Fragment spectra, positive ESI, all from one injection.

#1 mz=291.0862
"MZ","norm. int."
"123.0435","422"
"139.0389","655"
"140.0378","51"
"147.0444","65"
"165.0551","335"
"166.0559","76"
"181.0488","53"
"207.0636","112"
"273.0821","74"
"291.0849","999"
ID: [M+H]+ of epicatechin (C15H14O6); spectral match. Oc1cc(O)c2c(c1)OC(c1ccc(O)c(O)c1)C(O)C2 Ambiguous: 3`,4,4`,5,7-Pentahydroxyflavan (Oc1cc(O)c2c(c1)OC(c1ccc(O)c(O)c1)CC2O) fits too. Compound class: Phenylpropanoids and polyketides / Flavonoids. Observed at 120 s.
Peak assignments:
m/z 291.0849 C15H15O6+ (precursor)
m/z 207.0636 C11H11O4+
m/z 181.0488 C9H9O4+
m/z 165.0551 C9H9O3+
m/z 147.0444 C9H7O2+
m/z 139.0389 C7H7O3+
m/z 123.0435 C7H7O2+

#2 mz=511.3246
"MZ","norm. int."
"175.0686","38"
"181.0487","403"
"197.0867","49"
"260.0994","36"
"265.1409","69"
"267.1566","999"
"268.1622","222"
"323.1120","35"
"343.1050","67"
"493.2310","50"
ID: Composition C26H48NaO8+; not identified further. Observed at 176 s.
Peak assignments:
m/z 181.0487 C9H9O4+

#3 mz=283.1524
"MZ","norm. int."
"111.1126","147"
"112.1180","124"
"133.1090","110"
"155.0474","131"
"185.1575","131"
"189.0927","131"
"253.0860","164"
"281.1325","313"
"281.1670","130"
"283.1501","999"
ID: Not annotated. Observed at 193 s.

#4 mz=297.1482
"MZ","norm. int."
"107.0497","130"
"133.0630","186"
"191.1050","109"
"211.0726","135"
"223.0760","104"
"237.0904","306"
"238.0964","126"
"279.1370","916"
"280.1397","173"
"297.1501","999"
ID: Composition C19H21O3+; not identified further. Observed at 198 s.
Peak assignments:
m/z 297.1501 C19H21O3+ (precursor)
m/z 279.1370 C19H19O2+
m/z 237.0904 C16H13O2+
m/z 223.0760 C15H11O2+
m/z 191.1050 C12H15O2+
m/z 107.0497 C7H7O+

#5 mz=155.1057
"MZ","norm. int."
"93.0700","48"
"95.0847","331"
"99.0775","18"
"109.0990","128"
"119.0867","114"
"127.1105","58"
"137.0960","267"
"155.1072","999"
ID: Ion C9H15O2+, likely [M+H]+ of C9H14O2; structure open. Likely class: Lactones. Observed at 213 s.
Peak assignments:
m/z 155.1072 C9H15O2+ (precursor)
m/z 137.0960 C9H13O+
m/z 127.1105 C8H15O+
m/z 95.0847 C7H11+
m/z 93.0700 C7H9+
Structure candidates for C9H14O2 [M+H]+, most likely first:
Octahydrocoumarin, trans-(-)-, O=C1CCC2CCCCC2O1 0.33
5-pent-1-enyloxolan-2-one, CCCC=CC1CCC(=O)O1 0.18
5-(3-methylbut-1-enyl)oxolan-2-one, CC(C)C=CC1CCC(=O)O1 0.05
5-(2,2-dimethylcyclopropyl)oxolan-2-one, CC1(C)CC1C1CCC(=O)O1 0.03
not listed 0.41

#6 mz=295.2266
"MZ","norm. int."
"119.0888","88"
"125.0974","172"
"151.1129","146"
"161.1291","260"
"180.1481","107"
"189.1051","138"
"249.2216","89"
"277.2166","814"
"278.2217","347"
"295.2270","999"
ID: Composition C18H31O3+; not identified further. Observed at 249 s.
Peak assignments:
m/z 295.2270 C18H31O3+ (precursor)
m/z 277.2166 C18H29O2+
m/z 249.2216 C17H29O+
Structure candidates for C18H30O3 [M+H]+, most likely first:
8-(5-hexylfuran-2-yl)octanoic acid, CCCCCCc1ccc(CCCCCCCC(=O)O)o1 0.10
not listed 0.90

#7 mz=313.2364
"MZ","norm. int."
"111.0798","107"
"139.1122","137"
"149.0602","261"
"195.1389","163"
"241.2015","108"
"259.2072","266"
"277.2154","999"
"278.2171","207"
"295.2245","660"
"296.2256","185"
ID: Composition C18H33O4+; not identified further. Observed at 250 s.
Peak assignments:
m/z 295.2245 C18H31O3+
m/z 277.2154 C18H29O2+
m/z 259.2072 C18H27O+
m/z 195.1389 C12H19O2+
m/z 149.0602 C9H9O2+
m/z 139.1122 C9H15O+
m/z 111.0798 C7H11O+

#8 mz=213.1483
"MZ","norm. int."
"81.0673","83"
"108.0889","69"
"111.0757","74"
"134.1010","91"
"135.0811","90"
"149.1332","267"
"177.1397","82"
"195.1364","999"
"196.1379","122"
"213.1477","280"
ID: Ion C12H21O3+, likely [M+H]+ of C12H20O3; structure open. Observed at 251 s.
Peak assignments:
m/z 213.1477 C12H21O3+ (precursor)
m/z 195.1364 C12H19O2+
m/z 149.1332 C11H17+
m/z 135.0811 C9H11O+

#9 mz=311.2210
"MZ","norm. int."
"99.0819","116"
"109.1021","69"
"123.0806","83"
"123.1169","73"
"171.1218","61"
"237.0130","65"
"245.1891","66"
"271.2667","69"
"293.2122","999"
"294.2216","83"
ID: Ion C18H31O4+, likely [M+H]+ of C18H30O4; structure open. Observed at 340 s.
Peak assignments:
m/z 293.2122 C18H29O3+
m/z 245.1891 C17H25O+
m/z 123.1169 C9H15+
m/z 123.0806 C8H11O+
m/z 109.1021 C8H13+

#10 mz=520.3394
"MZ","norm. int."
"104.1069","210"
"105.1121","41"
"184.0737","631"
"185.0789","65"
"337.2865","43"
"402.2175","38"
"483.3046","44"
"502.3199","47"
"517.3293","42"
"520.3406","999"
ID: [M+H]+ of LPC 18:2, C26H50NO7P (rule-based lipid annotation). Observed at 340 s.
Peak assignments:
m/z 520.3406 C26H51NO7P+ (precursor)
m/z 184.0737 C5H15NO4P+
m/z 104.1069 C5H14NO+

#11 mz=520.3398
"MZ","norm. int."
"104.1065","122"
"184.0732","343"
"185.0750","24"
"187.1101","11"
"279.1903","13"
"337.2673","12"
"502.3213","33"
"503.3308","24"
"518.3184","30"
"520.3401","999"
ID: lysophosphatidylcholine; LPC 18:2; C26H50NO7P; [M+H]+. Observed at 341 s.
Peak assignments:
m/z 520.3401 C26H51NO7P+ (precursor)
m/z 184.0732 C5H15NO4P+
m/z 104.1065 C5H14NO+

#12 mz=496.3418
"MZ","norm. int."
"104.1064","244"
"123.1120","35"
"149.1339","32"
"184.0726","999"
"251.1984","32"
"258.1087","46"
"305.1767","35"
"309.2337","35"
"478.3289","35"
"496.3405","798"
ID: Fragments are those of a lysophosphatidylcholine. Mass fits LPC 16:0, C24H50NO7P, as [M+H]+. Observed at 351 s.
Peak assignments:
m/z 496.3405 C24H51NO7P+ (precursor)
m/z 258.1087 C8H21NO6P+
m/z 184.0726 C5H15NO4P+
m/z 104.1064 C5H14NO+

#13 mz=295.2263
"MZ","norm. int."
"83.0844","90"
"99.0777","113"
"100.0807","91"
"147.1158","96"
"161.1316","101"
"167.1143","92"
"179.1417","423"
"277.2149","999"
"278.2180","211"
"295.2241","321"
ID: Ion C18H31O3+, likely [M+H]+ of C18H30O3; structure open. Observed at 367 s.
Peak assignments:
m/z 295.2241 C18H31O3+ (precursor)
m/z 277.2149 C18H29O2+
m/z 179.1417 C12H19O+
m/z 161.1316 C12H17+
m/z 147.1158 C11H15+
m/z 83.0844 C6H11+

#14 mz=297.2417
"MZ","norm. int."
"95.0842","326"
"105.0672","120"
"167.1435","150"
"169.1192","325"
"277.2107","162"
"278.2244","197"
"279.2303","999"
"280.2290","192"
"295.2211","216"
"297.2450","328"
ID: Composition C18H33O3+; not identified further. Observed at 382 s.
Peak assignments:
m/z 297.2450 C18H33O3+ (precursor)
m/z 279.2303 C18H31O2+
m/z 167.1435 C11H19O+
m/z 95.0842 C7H11+

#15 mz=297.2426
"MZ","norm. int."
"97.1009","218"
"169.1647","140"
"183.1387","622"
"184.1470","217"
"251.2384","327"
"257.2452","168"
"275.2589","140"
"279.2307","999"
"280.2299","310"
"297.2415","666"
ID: Composition C18H33O3+; not identified further. Observed at 384 s.
Peak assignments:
m/z 297.2415 C18H33O3+ (precursor)
m/z 279.2307 C18H31O2+
m/z 251.2384 C17H31O+
m/z 183.1387 C11H19O2+
m/z 97.1009 C7H13+

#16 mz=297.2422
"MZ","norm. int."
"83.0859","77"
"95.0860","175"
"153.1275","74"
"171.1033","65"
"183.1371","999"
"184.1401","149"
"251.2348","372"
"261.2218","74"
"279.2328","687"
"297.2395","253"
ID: Ion C18H33O3+, likely [M+H]+ of C18H32O3; structure open. Observed at 386 s.
Peak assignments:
m/z 297.2395 C18H33O3+ (precursor)
m/z 279.2328 C18H31O2+
m/z 261.2218 C18H29O+
m/z 251.2348 C17H31O+
m/z 183.1371 C11H19O2+
m/z 153.1275 C10H17O+
m/z 95.0860 C7H11+
m/z 83.0859 C6H11+

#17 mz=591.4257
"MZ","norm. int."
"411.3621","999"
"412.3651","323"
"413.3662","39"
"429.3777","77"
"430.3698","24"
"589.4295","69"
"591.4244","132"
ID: Ion C35H59O7+, likely [M+H]+ of C35H58O7; structure open. Observed at 434 s.
Peak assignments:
m/z 591.4244 C35H59O7+ (precursor)
m/z 411.3621 C29H47O+
Structure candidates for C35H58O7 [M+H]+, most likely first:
CCC(CCC(C)C1CCC2C3C(=O)C=C4CC(OC5OC(CO)C(O)C(O)C5O)CCC4(C)C3CCC12C)C(C)C 0.47
not listed 0.53

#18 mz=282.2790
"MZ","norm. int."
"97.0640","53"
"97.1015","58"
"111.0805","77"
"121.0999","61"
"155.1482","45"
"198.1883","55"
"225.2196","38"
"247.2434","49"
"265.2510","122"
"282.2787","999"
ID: Composition C18H36NO+; not identified further. Observed at 435 s.
Peak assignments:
m/z 282.2787 C18H36NO+ (precursor)
m/z 265.2510 C18H33O+
m/z 247.2434 C18H31+
m/z 225.2196 C15H29O+
m/z 121.0999 C9H13+
m/z 111.0805 C7H11O+
m/z 97.1015 C7H13+
m/z 97.0640 C6H9O+

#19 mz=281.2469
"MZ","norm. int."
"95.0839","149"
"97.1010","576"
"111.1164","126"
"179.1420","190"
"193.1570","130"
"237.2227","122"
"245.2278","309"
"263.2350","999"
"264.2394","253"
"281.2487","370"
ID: Composition C18H33O2+; not identified further. Likely class: Fatty Acyls. Observed at 441 s.
Peak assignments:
m/z 281.2487 C18H33O2+ (precursor)
m/z 263.2350 C18H31O+
m/z 245.2278 C18H29+
m/z 237.2227 C16H29O+
m/z 193.1570 C13H21O+
m/z 179.1420 C12H19O+
m/z 111.1164 C8H15+
m/z 97.1010 C7H13+

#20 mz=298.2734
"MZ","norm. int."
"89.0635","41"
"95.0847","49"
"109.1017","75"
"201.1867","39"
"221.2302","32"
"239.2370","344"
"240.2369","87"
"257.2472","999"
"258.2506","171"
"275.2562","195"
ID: Composition C18H36NO2+; not identified further. Observed at 458 s.
Peak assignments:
m/z 257.2472 C16H33O2+
m/z 239.2370 C16H31O+
m/z 109.1017 C8H13+
m/z 95.0847 C7H11+

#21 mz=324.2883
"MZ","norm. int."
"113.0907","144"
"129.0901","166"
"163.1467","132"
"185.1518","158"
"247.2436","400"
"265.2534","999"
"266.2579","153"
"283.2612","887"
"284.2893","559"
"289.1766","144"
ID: Composition C20H38NO2+; not identified further. Observed at 465 s.
Peak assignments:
m/z 283.2612 C18H35O2+
m/z 265.2534 C18H33O+
m/z 247.2436 C18H31+
m/z 185.1518 C11H21O2+
m/z 163.1467 C12H19+
m/z 129.0901 C7H13O2+

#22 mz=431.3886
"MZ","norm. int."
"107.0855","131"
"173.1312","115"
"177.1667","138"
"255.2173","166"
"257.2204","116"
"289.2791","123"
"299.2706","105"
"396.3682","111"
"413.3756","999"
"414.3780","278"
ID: Composition C29H51O2+; not identified further. Observed at 475 s.
Peak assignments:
m/z 413.3756 C29H49O+
m/z 299.2706 C22H35+
m/z 173.1312 C13H17+
m/z 107.0855 C8H11+

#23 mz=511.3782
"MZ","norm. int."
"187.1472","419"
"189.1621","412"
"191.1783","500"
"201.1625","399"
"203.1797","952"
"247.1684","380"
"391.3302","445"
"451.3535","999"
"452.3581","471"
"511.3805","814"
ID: Composition C33H51O4+; not identified further. Likely class: Prenol lipids. Observed at 483 s.
Peak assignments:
m/z 511.3805 C33H51O4+ (precursor)
m/z 451.3535 C31H47O2+
m/z 247.1684 C16H23O2+
m/z 203.1797 C15H23+
m/z 201.1625 C15H21+
m/z 191.1783 C14H23+
m/z 189.1621 C14H21+
m/z 187.1472 C14H19+

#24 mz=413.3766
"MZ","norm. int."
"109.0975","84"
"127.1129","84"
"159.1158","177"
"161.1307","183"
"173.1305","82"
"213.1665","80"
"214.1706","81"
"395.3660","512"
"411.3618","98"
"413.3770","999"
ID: Composition C29H49O+; not identified further. Likely class: Steroids and steroid derivatives. Observed at 507 s.
Peak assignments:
m/z 413.3770 C29H49O+ (precursor)
m/z 395.3660 C29H47+
m/z 159.1158 C12H15+

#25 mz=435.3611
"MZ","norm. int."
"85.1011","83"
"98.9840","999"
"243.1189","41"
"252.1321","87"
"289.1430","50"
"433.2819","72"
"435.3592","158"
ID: Ion C24H52O4P+, likely [M+H]+ of C24H51O4P; structure open. Likely class: Organic phosphoric acids and derivatives. Observed at 575 s.
Peak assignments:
m/z 435.3592 C24H52O4P+ (precursor)
m/z 98.9840 H4O4P+
m/z 85.1011 C6H13+
Structure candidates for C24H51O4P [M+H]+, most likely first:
Tris(2-ethylhexyl)phosphate, CCCCC(CC)COP(=O)(OCC(CC)CCCC)OCC(CC)CCCC 0.30
trioctyl phosphate, CCCCCCCCOP(=O)(OCCCCCCCC)OCCCCCCCC 0.08
butyl didecyl phosphate, CCCCCCCCCCOP(=O)(OCCCC)OCCCCCCCCCC 0.04
not listed 0.58

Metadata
Mass spectrometer: maXis
Study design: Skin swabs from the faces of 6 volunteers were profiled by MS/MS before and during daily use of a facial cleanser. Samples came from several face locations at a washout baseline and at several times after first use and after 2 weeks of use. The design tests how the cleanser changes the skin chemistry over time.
Run type: blank
Study: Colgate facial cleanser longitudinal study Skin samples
